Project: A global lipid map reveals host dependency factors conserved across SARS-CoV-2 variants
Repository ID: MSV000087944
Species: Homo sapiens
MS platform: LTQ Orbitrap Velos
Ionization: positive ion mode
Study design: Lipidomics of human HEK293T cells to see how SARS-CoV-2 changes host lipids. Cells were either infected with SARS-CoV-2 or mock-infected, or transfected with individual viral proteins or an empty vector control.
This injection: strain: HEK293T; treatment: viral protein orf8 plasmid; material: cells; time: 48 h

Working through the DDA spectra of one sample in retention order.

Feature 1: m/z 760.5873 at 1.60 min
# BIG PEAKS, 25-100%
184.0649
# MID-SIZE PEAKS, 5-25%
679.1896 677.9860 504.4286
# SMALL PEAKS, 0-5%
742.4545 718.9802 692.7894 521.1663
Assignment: Ion formula C42H83NO8P+; adduct and structure open. Likely class: Glycerophospholipids. (p = 0.97)

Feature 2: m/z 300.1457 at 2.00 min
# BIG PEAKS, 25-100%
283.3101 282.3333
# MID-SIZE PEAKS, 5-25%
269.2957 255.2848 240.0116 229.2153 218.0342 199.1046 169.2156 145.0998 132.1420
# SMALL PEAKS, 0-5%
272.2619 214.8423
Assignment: Not annotated.

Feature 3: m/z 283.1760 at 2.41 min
# BIG PEAKS, 25-100%
283.1753 [C12H27O7+ (precursor)] 133.0862 [C6H13O3+]
# MID-SIZE PEAKS, 5-25%
239.1509 195.1224 [C8H19O5+ loss of C4H8O2] 177.1125 [C8H17O4+]
Assignment: Best structure, with high confidence: Hexaethylene glycol, OCCOCCOCCOCCOCCOCCO (C12H26O7, [M+H]+). Likely class: Organooxygen compounds. (p = 0.96).
Candidates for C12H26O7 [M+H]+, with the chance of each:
0.96 Hexaethylene glycol, OCCOCCOCCOCCOCCOCCO
0.04 something else

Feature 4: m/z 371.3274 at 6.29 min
# BIG PEAKS, 25-100%
268.2641 [C17H34NO+]
# MID-SIZE PEAKS, 5-25%
371.3311 [C21H43N2O3+ (precursor)]
Assignment: Ion formula C21H43N2O3+; adduct and structure open. (p = 0.97)

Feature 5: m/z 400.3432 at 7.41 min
# BIG PEAKS, 25-100%
341.3422 [C22H45O2+ loss of CHNO2]
# MID-SIZE PEAKS, 5-25%
239.2203 85.0142
# SMALL PEAKS, 0-5%
340.6873
Assignment: Ion formula C23H46NO4+; adduct and structure open. (p = 1.00)

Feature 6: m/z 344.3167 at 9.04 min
# BIG PEAKS, 25-100%
283.2640 [C18H35O2+ loss of C2H7NO]
# MID-SIZE PEAKS, 5-25%
344.3183 [C20H42NO3+ (precursor)]
Assignment: Ion formula C20H42NO3+; adduct and structure open. Likely class: Fatty Acyls. (p = 1.00)

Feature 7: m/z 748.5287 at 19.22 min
# BIG PEAKS, 25-100%
184.0738 [C5H15NO4P+]
# MID-SIZE PEAKS, 5-25%
359.2589 [C23H35O3+] 186.0782 185.0773
# SMALL PEAKS, 0-5%
390.2777 [C20H41NO4P+] 292.3006 [C20H38N+]
Assignment: Ion formula C43H75NO7P+; adduct and structure open. Likely class: Glycerophospholipids. (p = 0.96)

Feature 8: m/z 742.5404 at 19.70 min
# BIG PEAKS, 25-100%
601.5206 [C39H69O4+] 184.0738 [C5H15NO4P+]
# MID-SIZE PEAKS, 5-25%
306.2803 [C20H36NO+] 265.2532 [C18H33O+] 263.2377 [C18H31O+] 135.1172 [C10H15+] 123.1171 [C9H15+] 121.1014 [C9H13+] 109.1014 [C8H13+] 97.1014 [C7H13+] 95.0858 [C7H11+]
# SMALL PEAKS, 0-5%
339.2903 337.2742 247.2429 149.1330 146.9825
Assignment: Ion formula C41H77NO8P+; adduct and structure open. Likely class: Glycerophospholipids. (p = 1.00)

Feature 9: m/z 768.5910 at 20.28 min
# BIG PEAKS, 25-100%
184.0738 [C5H15NO4P+]
# MID-SIZE PEAKS, 5-25%
627.5362 [C41H71O4+]
Assignment: [M+H]+ of PC O-36:4, C44H82NO7P (rule-based lipid annotation).

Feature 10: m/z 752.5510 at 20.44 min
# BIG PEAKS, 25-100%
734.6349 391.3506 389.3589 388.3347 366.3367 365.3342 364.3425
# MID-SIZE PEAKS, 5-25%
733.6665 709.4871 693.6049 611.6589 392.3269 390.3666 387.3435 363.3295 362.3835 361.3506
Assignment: No confident match or formula.

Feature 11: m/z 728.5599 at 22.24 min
# BIG PEAKS, 25-100%
365.3061 [C23H41O3+] 339.2905 [C21H39O3+] 337.2749 [C21H37O3+]
# MID-SIZE PEAKS, 5-25%
392.2934 [C20H43NO4P+] 390.2778 [C20H41NO4P+] 364.2626 [C18H39NO4P+] 294.3165 [C20H40N+] 292.3004 [C20H38N+] 266.2851 [C18H36N+] 109.1015 [C8H13+] 95.0858 [C7H11+]
# SMALL PEAKS, 0-5%
135.1173 123.1171 121.1016 [C9H13+] 97.1014 [C7H13+]
Assignment: C41H79NO7P+; most likely C41H78NO7P as [M+H]+. No structure assigned. (p = 0.99)

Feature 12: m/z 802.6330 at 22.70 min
# BIG PEAKS, 25-100%
759.5629 184.0729 [C5H15NO4P+]
# MID-SIZE PEAKS, 5-25%
679.6381 661.6497 [C44H85O3+]
# SMALL PEAKS, 0-5%
386.3071 [C25H40NO2+]
Assignment: [M+H]+ of PC 37:1, C45H88NO8P (rule-based lipid annotation).

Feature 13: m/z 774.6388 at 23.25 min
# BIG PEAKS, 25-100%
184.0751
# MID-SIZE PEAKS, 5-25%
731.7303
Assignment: [M+H]+ of PC O-36:1, C44H88NO7P (rule-based lipid annotation). Sum composition; the individual chains are not resolved.

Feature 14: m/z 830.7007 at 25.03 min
# BIG PEAKS, 25-100%
184.0739 [C5H15NO4P+]
# MID-SIZE PEAKS, 5-25%
185.0774
# SMALL PEAKS, 0-5%
167.9802
Assignment: Lipid: PC O-40:1 (C48H96NO7P, [M+H]+).

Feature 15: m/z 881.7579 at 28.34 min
# BIG PEAKS, 25-100%
881.7595 [C55H102NaO6+ (precursor)]
# MID-SIZE PEAKS, 5-25%
625.5182 [C39H70NaO4+] 603.5363 [C39H71O4+] 599.5027 [C37H68NaO4+] 577.5206 [C37H69O4+] 97.9737
# SMALL PEAKS, 0-5%
627.5371 [C41H71O4+] 605.5525 [C39H73O4+] 601.5164 [C37H70NaO4+] 597.4869 [C37H66NaO4+] 579.5350 575.5045 [C37H67O4+] 265.2534 [C18H33O+] 239.2384 [C16H31O+] 109.1036 97.1033 95.0876
Assignment: C55H102NaO6+; most likely C55H102O6 as [M+Na]+. No structure assigned. Likely class: Glycerolipids. (p = 0.95)

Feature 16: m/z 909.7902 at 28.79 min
# BIG PEAKS, 25-100%
909.7907 [C57H106NaO6+ (precursor)]
# MID-SIZE PEAKS, 5-25%
627.5339 [C39H72NaO4+] 625.5183 [C39H70NaO4+] 605.5519 [C39H73O4+] 603.5364 [C39H71O4+]
# SMALL PEAKS, 0-5%
653.5506 [C41H74NaO4+] 633.5833 [C41H77O4+] 631.5684 [C41H75O4+] 629.5510 607.5684 [C39H75O4+] 601.5203 [C39H69O4+] 599.5027 [C37H68NaO4+] 597.4897 579.5373 [C37H71O4+] 577.5213 [C37H69O4+] 575.5063 [C37H67O4+] 265.2533 [C18H33O+] 109.1015 [C8H13+] 101.0931 101.0866 97.1014 [C7H13+] 95.0857 [C7H11+]
Assignment: C57H106NaO6+; most likely C57H106O6 as [M+Na]+. No structure assigned. Likely class: Glycerolipids. (p = 0.97)
